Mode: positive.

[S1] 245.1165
123.079 : 6
143.085 : 9 [C11H11+]
148.089 : 6
159.080 : 8 [C11H11O+ (C4H6O2 lost)]
169.097 : 5
171.116 : 19 [C13H15+ (C2H2O3 lost)]
181.100 : 17 [C14H13+ (CH2O2 + H2O lost)]
185.095 : 5 [C13H13O+ (C2H4O2 lost)]
199.112 : 58 [C14H15O+ (CH2O2 lost)]
201.123 : 6
209.097 : 10
212.081 : 10
227.106 : 100 [C15H15O2+ (H2O lost)]
245.116 : 20 [precursor]
Annotation?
The ion is C15H17O3+. May be an in-source fragment. It comes off at 302 s.

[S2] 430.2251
83.086 : 3 [C6H11+]
95.085 : 5 [C7H11+]
122.025 : 4
143.033 : 3
165.165 : 4
209.192 : 3
255.179 : 3
263.201 : 6 [C17H27O2+]
269.024 : 4
273.182 : 18
291.195 : 34 [C18H27O3+]
309.206 : 55 [C18H29O4+]
394.198 : 4
430.225 : 100 [precursor]
What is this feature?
The ion is C21H36NO6S+. Likely class: Carboxylic acids and derivatives. It comes off at 302 s.

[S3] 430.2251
81.070 : 27 [C6H9+]
83.085 : 18 [C6H11+]
95.085 : 39 [C7H11+]
109.101 : 49 [C8H13+]
123.116 : 29 [C9H15+]
152.056 : 33
189.164 : 33 [C14H21+]
191.179 : 19 [C14H23+]
227.180 : 21 [C17H23+]
245.188 : 24
255.177 : 20 [C15H27OS+]
263.196 : 20
273.185 : 100 [C18H25O2+]
291.195 : 60 [C18H27O3+]
What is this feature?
The ion is C21H36NO6S+. It comes off at 303 s.

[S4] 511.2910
72.081 : 2 [C4H10N+]
120.081 : 4 [C8H10N+]
166.087 : 2 [C9H12NO2+]
171.149 : 3 [C9H19N2O+]
199.144 : 6 [C10H19N2O2+]
247.144 : 6 [C14H19N2O2+]
265.154 : 10 [C14H21N2O3+]
301.191 : 2 [C18H25N2O2+]
313.155 : 36 [C18H21N2O3+]
346.212 : 14 [C19H28N3O3+]
494.214 : 2
511.292 : 100 [precursor]
What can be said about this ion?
Likely formula C28H38N4O5 ([M+H]+, ion C28H39N4O5+). Likely class: Polypeptides. It comes off at 303 s.
Possible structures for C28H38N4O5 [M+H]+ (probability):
- CC(C)C(N)C(=O)NC(C(=O)NC(Cc1ccccc1)C(=O)NC(Cc1ccccc1)C(=O)O)C(C)C (in silico), p=20%
- Bilaid A, CC(C)C(NC(=O)C(N)Cc1ccccc1)C(=O)NC(C(=O)NC(Cc1ccccc1)C(=O)O)C(C)C, p=3%
- something else, p=77%

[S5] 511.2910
72.080 : 36 [C4H10N+]
120.081 : 60 [C8H10N+]
166.086 : 17 [C9H12NO2+]
171.149 : 35 [C9H19N2O+]
199.144 : 44 [C10H19N2O2+]
219.150 : 32 [C13H19N2O+]
247.144 : 42 [C14H19N2O2+]
265.155 : 26 [C14H21N2O3+]
267.149 : 8 [C17H19N2O+]
301.191 : 5 [C18H25N2O2+]
313.155 : 100 [C18H21N2O3+]
346.212 : 11 [C19H28N3O3+]
511.289 : 4 [precursor]
What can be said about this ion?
Likely formula C28H38N4O5 ([M+H]+, ion C28H39N4O5+). Likely class: Polypeptides. It comes off at 303 s.
Possible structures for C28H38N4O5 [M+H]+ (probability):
- CC(C)C(N)C(=O)NC(C(=O)NC(Cc1ccccc1)C(=O)NC(Cc1ccccc1)C(=O)O)C(C)C (in silico), p=20%
- Bilaid A, CC(C)C(NC(=O)C(N)Cc1ccccc1)C(=O)NC(C(=O)NC(Cc1ccccc1)C(=O)O)C(C)C, p=3%
- something else, p=77%

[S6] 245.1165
123.043 : 7 [C7H7O2+]
143.086 : 10 [C11H11+]
156.093 : 7
159.115 : 9
166.077 : 5
171.117 : 18 [C13H15+ (C2H2O3 lost)]
173.132 : 6 [C13H17+ (C2O3 lost)]
183.117 : 14 [C14H15+ (CH2O3 lost)]
185.095 : 5
199.112 : 48 [C14H15O+ (CH2O2 lost)]
209.094 : 11
212.081 : 11
227.106 : 100 [C15H15O2+ (H2O lost)]
245.118 : 29 [precursor]
What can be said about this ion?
The ion is C15H17O3+. May be an in-source fragment. It comes off at 303 s.

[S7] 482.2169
136.076 : 18 [C8H10NO+]
159.117 : 23 [C12H15+]
227.106 : 51 [C15H15O2+]
237.127 : 21 [C17H17O+]
245.117 : 17 [C15H17O3+]
255.138 : 24 [C17H19O2+]
265.123 : 16 [C18H17O2+]
283.132 : 64 [C18H19O3+]
301.142 : 14 [C18H21O4+]
418.200 : 40 [C26H28NO4+ (CH2O2 + H2O lost)]
436.210 : 15 [C26H30NO5+ (CH2O2 lost)]
446.196 : 100 [C27H28NO5+ (2 H2O lost)]
464.205 : 53 [C27H30NO6+ (H2O lost)]
482.217 : 16 [precursor]
What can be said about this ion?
The ion is C27H32NO7+. Likely class: Carboxylic acids and derivatives. It comes off at 304 s.

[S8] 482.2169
136.075 : 27 [C8H10NO+]
159.117 : 24 [C12H15+]
171.117 : 13 [C13H15+]
199.111 : 37 [C14H15O+]
201.127 : 16 [C14H17O+]
211.148 : 12 [C16H19+]
227.106 : 100 [C15H15O2+]
237.127 : 46 [C17H17O+]
239.142 : 19 [C17H19O+]
245.117 : 23 [C15H17O3+]
255.138 : 30 [C17H19O2+]
265.123 : 12 [C18H17O2+]
283.132 : 36 [C18H19O3+]
446.196 : 24 [C27H28NO5+ (2 H2O lost)]
What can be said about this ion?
Likely formula C27H31NO7 ([M+H]+, ion C27H32NO7+). It comes off at 304 s.

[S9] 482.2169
91.054 : 16 [C7H7+]
93.070 : 21 [C7H9+]
107.049 : 18 [C7H7O+]
136.075 : 32 [C8H10NO+]
143.085 : 22 [C11H11+]
156.093 : 24 [C12H12+•]
157.101 : 23 [C12H13+]
159.116 : 28 [C12H15+]
162.054 : 35 [C9H8NO2+]
171.116 : 71 [C13H15+]
185.096 : 29 [C13H13O+]
199.112 : 100 [C14H15O+]
227.106 : 64 [C15H15O2+]
237.127 : 40 [C17H17O+]
Identity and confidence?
The ion is C27H32NO7+. It comes off at 304 s.

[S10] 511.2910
120.081 : 4 [C8H10N+]
166.087 : 2
171.147 : 3
199.145 : 6
219.147 : 4
247.143 : 8 [C14H19N2O2+]
265.153 : 12
301.191 : 3 [C18H25N2O2+]
313.155 : 40 [C18H21N2O3+]
346.212 : 18 [C19H28N3O3+]
412.225 : 2
476.202 : 2
493.283 : 2
511.292 : 100 [precursor]
Which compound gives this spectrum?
Likely formula C28H38N4O5 ([M+H]+, ion C28H39N4O5+). Likely class: Polypeptides. It comes off at 304 s.
Possible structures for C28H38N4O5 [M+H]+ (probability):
- CC(C)C(N)C(=O)NC(C(=O)NC(Cc1ccccc1)C(=O)NC(Cc1ccccc1)C(=O)O)C(C)C (in silico), p=20%
- Bilaid A, CC(C)C(NC(=O)C(N)Cc1ccccc1)C(=O)NC(C(=O)NC(Cc1ccccc1)C(=O)O)C(C)C, p=3%
- something else, p=77%

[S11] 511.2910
72.081 : 31 [C4H10N+]
120.081 : 60 [C8H10N+]
166.087 : 18 [C9H12NO2+]
171.149 : 34 [C9H19N2O+]
199.144 : 46 [C10H19N2O2+]
219.150 : 26 [C13H19N2O+]
227.106 : 4 [C15H15O2+]
234.112 : 8 [C13H16NO3+]
247.144 : 40 [C14H19N2O2+]
265.155 : 28 [C14H21N2O3+]
301.189 : 5
313.155 : 100 [C18H21N2O3+]
511.292 : 5 [precursor]
Identity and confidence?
Likely formula C28H38N4O5 ([M+H]+, ion C28H39N4O5+). It comes off at 305 s.
Possible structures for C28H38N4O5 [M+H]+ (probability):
- CC(C)C(N)C(=O)NC(C(=O)NC(Cc1ccccc1)C(=O)NC(Cc1ccccc1)C(=O)O)C(C)C (in silico), p=20%
- Bilaid A, CC(C)C(NC(=O)C(N)Cc1ccccc1)C(=O)NC(C(=O)NC(Cc1ccccc1)C(=O)O)C(C)C, p=3%
- something else, p=77%

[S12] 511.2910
72.080 : 87 [C4H10N+]
120.081 : 100 [C8H10N+]
166.086 : 8 [C9H12NO2+]
171.149 : 11 [C9H19N2O+]
219.149 : 12 [C13H19N2O+]
Best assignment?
The ion is C28H39N4O5+. Likely class: Polypeptides. It comes off at 305 s.

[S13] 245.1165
57.069 : 32
105.070 : 59 [C8H9+]
120.078 : 46
129.069 : 30 [C10H9+]
143.086 : 65 [C11H11+]
156.094 : 52 [C12H12+•]
166.077 : 59 [C13H10+•]
168.093 : 28 [C13H12+•]
171.117 : 66 [C13H15+ (C2H2O3 lost)]
183.117 : 59 [C14H15+ (CH2O3 lost)]
184.089 : 58 [C13H12O+•]
199.113 : 62
227.105 : 100 [C15H15O2+ (H2O lost)]
245.116 : 34 [precursor]
Identity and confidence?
The ion is C15H17O3+. May be an in-source fragment. It comes off at 305 s.

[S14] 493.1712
197.107 : 83 [C13H13N2+]
213.103 : 6
225.102 : 48 [C14H13N2O+]
287.102 : 4 [C15H15N2O4+]
371.150 : 100
372.152 : 4
415.139 : 6 [C23H19N4O4+ (C2H6O3 lost)]
416.147 : 22 [C23H20N4O4+•]
475.161 : 14 [C25H23N4O6+ (H2O lost)]
493.171 : 57 [precursor]
What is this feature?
Likely formula C25H24N4O7 ([M+H]+, ion C25H25N4O7+). Likely class: Carboxylic acids and derivatives. It comes off at 305 s.
Possible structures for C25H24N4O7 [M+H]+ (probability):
- CC(=O)OC1(CC(C(=O)O)n2cnc3ccccc3c2=O)c2ccccc2N2C(=O)C(C)(C)N(O)C21 (in silico), p=15%
- CC(=O)ON1C2N(C(=O)C1(C)C)c1ccccc1C2(O)CC(C(=O)O)n1cnc2ccccc2c1=O (in silico), p=6%
- something else, p=79%

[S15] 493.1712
56.049 : 12 [C3H6N+]
58.065 : 22 [C3H8N+]
69.034 : 6 [C4H5O+]
120.044 : 7 [C7H6NO+]
129.069 : 20 [C10H9+]
130.064 : 7 [C9H8N+]
147.054 : 12 [C8H7N2O+]
156.081 : 62 [C11H10N+]
182.083 : 9
185.108 : 17 [C12H13N2+]
197.107 : 100 [C13H13N2+]
202.050 : 4 [C11H8NO3+]
213.102 : 10 [C13H13N2O+]
288.112 : 5 [C18H14N3O+]
Identity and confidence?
Likely formula C25H24N4O7 ([M+H]+, ion C25H25N4O7+). It comes off at 306 s.

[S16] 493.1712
197.107 : 68 [C13H13N2+]
213.102 : 6 [C13H13N2O+]
225.102 : 57 [C14H13N2O+]
287.103 : 5 [C15H15N2O4+]
371.150 : 100 [C22H19N4O2+]
416.147 : 20
475.161 : 6 [C25H23N4O6+ (H2O lost)]
493.171 : 49 [precursor]
Identity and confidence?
Likely formula C25H24N4O7 ([M+H]+, ion C25H25N4O7+). Likely class: Carboxylic acids and derivatives. It comes off at 307 s.
Possible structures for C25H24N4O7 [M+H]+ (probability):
- CC(=O)OC1(CC(C(=O)O)n2cnc3ccccc3c2=O)c2ccccc2N2C(=O)C(C)(C)N(O)C21 (in silico), p=15%
- CC(=O)ON1C2N(C(=O)C1(C)C)c1ccccc1C2(O)CC(C(=O)O)n1cnc2ccccc2c1=O (in silico), p=6%
- something else, p=79%

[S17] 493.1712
56.050 : 13 [C3H6N+]
58.065 : 13 [C3H8N+]
69.034 : 10 [C4H5O+]
120.044 : 10 [C7H6NO+]
129.069 : 15 [C10H9+]
130.066 : 4 [C9H8N+]
147.055 : 17 [C8H7N2O+]
156.081 : 75 [C11H10N+]
182.085 : 5
185.107 : 12 [C12H13N2+]
197.107 : 100 [C13H13N2+]
213.102 : 10 [C13H13N2O+]
286.098 : 4
What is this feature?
Likely formula C25H24N4O7 ([M+H]+, ion C25H25N4O7+). It comes off at 307 s.

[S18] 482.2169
91.054 : 16 [C7H7+]
107.048 : 13 [C7H7O+]
136.076 : 28 [C8H10NO+]
143.084 : 17 [C11H11+]
156.094 : 25 [C12H12+•]
159.117 : 15 [C12H15+]
162.055 : 18 [C9H8NO2+]
171.116 : 24 [C13H15+]
184.090 : 15
199.112 : 100 [C14H15O+]
209.096 : 12 [C15H13O+]
210.103 : 17
227.106 : 35 [C15H15O2+]
237.127 : 31 [C17H17O+]
Which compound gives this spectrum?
The ion is C27H32NO7+. It comes off at 307 s.

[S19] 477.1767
185.108 : 8 [C12H13N2+]
213.103 : 69 [C13H13N2O+]
229.061 : 12 [C12H9N2O3+]
241.061 : 9 [C13H9N2O3+]
243.113 : 40 [C14H15N2O2+]
271.108 : 100 [C15H15N2O3+]
369.171 : 20 [C23H21N4O+]
397.166 : 29 [C24H21N4O2+ (CH4O4 lost)]
441.156 : 7 [C25H21N4O4+ (2 H2O lost)]
459.167 : 32 [C25H23N4O5+ (H2O lost)]
What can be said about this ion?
Likely formula C25H24N4O6 ([M+H]+, ion C25H25N4O6+). Likely class: Carboxylic acids and derivatives. It comes off at 308 s.
Possible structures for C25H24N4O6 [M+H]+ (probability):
- CC(=O)c1nc2ccccc2c(=O)n1C(CC1(O)c2ccccc2N2C(=O)C(C)(C)NC21)C(=O)O, p=23%
- something else, p=77%

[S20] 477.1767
167.061 : 7
182.097 : 17 [C13H12N+]
183.092 : 84 [C12H11N2+]
185.071 : 8 [C11H9N2O+]
185.108 : 81 [C12H13N2+]
197.108 : 22 [C13H13N2+]
199.050 : 6 [C11H7N2O2+]
199.123 : 20 [C13H15N2+]
213.103 : 21 [C13H13N2O+]
225.102 : 30 [C14H13N2O+]
241.061 : 6 [C13H9N2O3+]
243.114 : 100 [C14H15N2O2+]
271.107 : 8 [C15H15N2O3+]
369.171 : 14 [C23H21N4O+]
Best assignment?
Likely formula C25H24N4O6 ([M+H]+, ion C25H25N4O6+). It comes off at 308 s.
Possible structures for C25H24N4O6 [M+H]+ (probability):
- CC(=O)c1nc2ccccc2c(=O)n1C(CC1(O)c2ccccc2N2C(=O)C(C)(C)NC21)C(=O)O, p=17%
- something else, p=83%

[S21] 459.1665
144.081 : 6 [C10H10N+]
167.060 : 6 [C11H7N2+]
168.081 : 5 [C12H10N+]
182.097 : 9
183.092 : 51 [C12H11N2+]
185.071 : 6 [C11H9N2O+]
185.108 : 100 [C12H13N2+]
197.107 : 13 [C13H13N2+]
199.122 : 11 [C13H15N2+]
213.066 : 5 [C12H9N2O2+]
213.102 : 20 [C13H13N2O+]
225.101 : 16 [C14H13N2O+]
243.113 : 57 [C14H15N2O2+]
369.171 : 6 [C23H21N4O+ (C2H2O4 lost)]
What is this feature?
Ion formula probably C25H23N4O5+. It comes off at 309 s.

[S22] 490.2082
227.118 : 80 [C14H15N2O+]
454.187 : 100 [C26H24N5O3+ (2 H2O lost)]
472.198 : 70 [C26H26N5O4+ (H2O lost)]
490.208 : 9 [precursor]
Identity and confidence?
Likely formula C26H27N5O5 ([M+H]+, ion C26H28N5O5+). It comes off at 309 s.
Possible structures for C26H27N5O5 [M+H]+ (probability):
- CC(C)C1NC2N(C1=O)c1ccccc1C2(O)CC1C(=O)NC(C)(O)c2nc3ccccc3c(=O)n21, p=29%
- something else, p=71%

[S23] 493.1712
92.049 : 5 [C6H6N+]
132.070 : 5
197.106 : 84 [C13H13N2+]
213.102 : 13 [C13H13N2O+]
225.102 : 41 [C14H13N2O+]
241.098 : 7 [C14H13N2O2+]
269.091 : 6 [C15H13N2O3+]
353.133 : 7
371.148 : 100 [C21H23O6+]
415.139 : 5 [C23H19N4O4+ (C2H6O3 lost)]
416.149 : 20
457.175 : 5
475.158 : 16
493.171 : 73 [precursor]
What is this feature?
Likely formula C25H24N4O7 ([M+H]+, ion C25H25N4O7+). Likely class: Carboxylic acids and derivatives. It comes off at 309 s.
Possible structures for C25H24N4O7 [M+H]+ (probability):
- CC(=O)OC1(CC(C(=O)O)n2cnc3ccccc3c2=O)c2ccccc2N2C(=O)C(C)(C)N(O)C21 (in silico), p=15%
- CC(=O)ON1C2N(C(=O)C1(C)C)c1ccccc1C2(O)CC(C(=O)O)n1cnc2ccccc2c1=O (in silico), p=6%
- something else, p=79%

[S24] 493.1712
156.081 : 8 [C11H10N+]
197.107 : 100 [C13H13N2+]
198.110 : 6
213.102 : 12 [C13H13N2O+]
225.101 : 14 [C14H13N2O+]
270.100 : 6
287.102 : 11 [C15H15N2O4+]
What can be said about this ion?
Likely formula C25H24N4O7 ([M+H]+, ion C25H25N4O7+). Likely class: Carboxylic acids and derivatives. It comes off at 309 s.
Possible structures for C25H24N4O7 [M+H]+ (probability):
- CC(=O)OC1(CC(C(=O)O)n2cnc3ccccc3c2=O)c2ccccc2N2C(=O)C(C)(C)N(O)C21 (in silico), p=13%
- CC(=O)ON1C2N(C(=O)C1(C)C)c1ccccc1C2(O)CC(C(=O)O)n1cnc2ccccc2c1=O (in silico), p=5%
- something else, p=82%

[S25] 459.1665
144.081 : 5 [C10H10N+]
167.059 : 6 [C11H7N2+]
182.096 : 14 [C13H12N+]
183.092 : 59 [C12H11N2+]
185.071 : 7 [C11H9N2O+]
185.108 : 100 [C12H13N2+]
197.107 : 14 [C13H13N2+]
199.123 : 16 [C13H15N2+]
213.066 : 6 [C12H9N2O2+]
213.102 : 23 [C13H13N2O+]
225.102 : 15 [C14H13N2O+]
243.113 : 56 [C14H15N2O2+]
271.106 : 8 [C15H15N2O3+]
369.171 : 7 [C23H21N4O+ (C2H2O4 lost)]
Annotation?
Ion formula probably C25H23N4O5+. It comes off at 311 s.

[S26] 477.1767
167.061 : 7
182.097 : 17 [C13H12N+]
183.092 : 84 [C12H11N2+]
185.071 : 9 [C11H9N2O+]
185.108 : 92 [C12H13N2+]
197.107 : 20 [C13H13N2+]
199.050 : 5
199.123 : 20 [C13H15N2+]
213.066 : 6 [C12H9N2O2+]
213.102 : 19 [C13H13N2O+]
225.102 : 25 [C14H13N2O+]
243.113 : 100 [C14H15N2O2+]
271.107 : 7 [C15H15N2O3+]
369.171 : 12
What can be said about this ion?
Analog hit: Tryptoquivaline Q | CC1(C)NC2N(C1=O)c1ccccc1C2(O)CC(C(=O)O)n1cnc2ccccc2c1=O | [M+H]+ | delta +42.0106 | +C2H2O. That gives C25H24N4O6 ([M+H]+). Treat the relationship as a lead only. It comes off at 311 s.

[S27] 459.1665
183.092 : 5 [C12H11N2+]
185.107 : 12 [C12H13N2+]
213.102 : 93 [C13H13N2O+]
214.104 : 4
229.060 : 19 [C12H9N2O3+]
241.060 : 10 [C13H9N2O3+]
243.113 : 37 [C14H15N2O2+]
271.108 : 100 [C15H15N2O3+]
369.170 : 17 [C23H21N4O+ (C2H2O4 lost)]
397.166 : 30 [C24H21N4O2+ (CH2O3 lost)]
431.174 : 4
441.155 : 9 [C25H21N4O4+ (H2O lost)]
442.185 : 9
459.165 : 34 [precursor]
Which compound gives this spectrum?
The ion is C25H23N4O5+. It comes off at 312 s.
Possible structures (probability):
- CC(=O)c1nc2ccccc2c(=O)n1C1CC2(OC1=O)c1ccccc1N1C(=O)C(C)(C)NC12 as [M+H]+, p=9%
- CC(=O)c1nc2ccccc2c(=O)n1C(CC1(O)c2ccccc2N2C(=O)C(C)(C)NC21)C(=O)O as [M+H-H2O]+, p=4%
- something else, p=87%

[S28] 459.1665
168.080 : 6 [C12H10N+]
171.054 : 6
182.097 : 15 [C13H12N+]
183.092 : 61 [C12H11N2+]
185.071 : 8 [C11H9N2O+]
185.108 : 100 [C12H13N2+]
197.107 : 18 [C13H13N2+]
199.050 : 5 [C11H7N2O2+]
199.123 : 16 [C13H15N2+]
213.102 : 25 [C13H13N2O+]
225.101 : 25 [C14H13N2O+]
243.113 : 56 [C14H15N2O2+]
271.107 : 4 [C15H15N2O3+]
369.172 : 10 [C23H21N4O+ (C2H2O4 lost)]
Annotation?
Ion formula probably C25H23N4O5+. It comes off at 312 s.

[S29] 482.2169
136.076 : 22 [C8H10NO+]
159.117 : 27 [C12H15+]
182.082 : 27 [C9H12NO3+]
227.107 : 54 [C15H15O2+]
237.128 : 20 [C17H17O+]
239.142 : 14 [C17H19O+]
245.117 : 23 [C15H17O3+]
255.138 : 37 [C17H19O2+]
265.122 : 24 [C18H17O2+]
283.131 : 87 [C18H19O3+]
301.143 : 25 [C18H21O4+]
418.200 : 41 [C26H28NO4+ (CH2O2 + H2O lost)]
446.195 : 100 [C27H28NO5+ (2 H2O lost)]
464.205 : 73 [C27H30NO6+ (H2O lost)]
What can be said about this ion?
The ion is C27H32NO7+. It comes off at 312 s.

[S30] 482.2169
43.017 : 24 [C2H3O+]
131.087 : 25
136.076 : 41 [C8H10NO+]
143.085 : 24 [C11H11+]
156.092 : 29 [C12H12+•]
157.102 : 35 [C12H13+]
159.116 : 33 [C12H15+]
162.054 : 51
171.116 : 100 [C13H15+]
185.095 : 39 [C13H13O+]
199.111 : 97 [C14H15O+]
209.097 : 23 [C15H13O+]
227.107 : 71 [C15H15O2+]
237.127 : 49 [C17H17O+]
What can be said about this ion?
The ion is C27H32NO7+. It comes off at 312 s.

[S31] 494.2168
93.070 : 9 [C7H9+]
137.059 : 7 [C8H9O2+]
159.080 : 6 [C11H11O+]
159.116 : 7 [C12H15+]
171.117 : 10 [C13H15+]
173.133 : 6 [C13H17+]
185.095 : 8 [C13H13O+]
199.112 : 91 [C14H15O+]
201.127 : 9 [C14H17O+]
210.103 : 6
227.107 : 100 [C15H15O2+]
232.096 : 15 [C13H14NO3+]
245.117 : 27 [C15H17O3+]
250.107 : 9 [C13H16NO4+]
What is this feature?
The ion is C28H32NO7+. It comes off at 313 s.

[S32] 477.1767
167.061 : 7
182.096 : 22 [C13H12N+]
183.092 : 87 [C12H11N2+]
185.070 : 10 [C11H9N2O+]
185.108 : 90 [C12H13N2+]
197.107 : 19 [C13H13N2+]
199.050 : 6
199.123 : 17 [C13H15N2+]
213.065 : 7 [C12H9N2O2+]
213.102 : 23 [C13H13N2O+]
225.102 : 31 [C14H13N2O+]
243.113 : 100 [C14H15N2O2+]
271.108 : 9 [C15H15N2O3+]
369.171 : 12
What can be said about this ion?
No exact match. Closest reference: Tryptoquivaline Q, CC1(C)NC2N(C1=O)c1ccccc1C2(O)CC(C(=O)O)n1cnc2ccccc2c1=O ([M+H]+ 435.1663), shifted by +42.0106 (+C2H2O). Likely C25H24N4O6, observed as [M+H]+. Treat the relationship as a lead only. It comes off at 314 s.

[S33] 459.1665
185.108 : 14 [C12H13N2+]
186.111 : 12
213.102 : 100 [C13H13N2O+]
214.105 : 56 [C8H14N4O3+•]
228.076 : 8 [C12H10N3O2+]
229.060 : 7 [C12H9N2O3+]
229.080 : 5
230.092 : 4 [C12H12N3O2+]
241.059 : 5
243.112 : 10 [C14H15N2O2+]
271.107 : 28 [C15H15N2O3+]
369.172 : 6 [C23H21N4O+ (C2H2O4 lost)]
397.164 : 7 [C24H21N4O2+ (CH2O3 lost)]
459.167 : 11 [precursor]
Which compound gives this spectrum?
The ion is C25H23N4O5+. It comes off at 314 s.
Possible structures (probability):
- CC(=O)c1nc2ccccc2c(=O)n1C1CC2(OC1=O)c1ccccc1N1C(=O)C(C)(C)NC12 as [M+H]+, p=9%
- CC(=O)c1nc2ccccc2c(=O)n1C(CC1(O)c2ccccc2N2C(=O)C(C)(C)NC21)C(=O)O as [M+H-H2O]+, p=4%
- something else, p=87%

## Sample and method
Species: Penicillium atrosanguineum
Mass spectrometer: 6545 Q-TOF LC/MS
Preparation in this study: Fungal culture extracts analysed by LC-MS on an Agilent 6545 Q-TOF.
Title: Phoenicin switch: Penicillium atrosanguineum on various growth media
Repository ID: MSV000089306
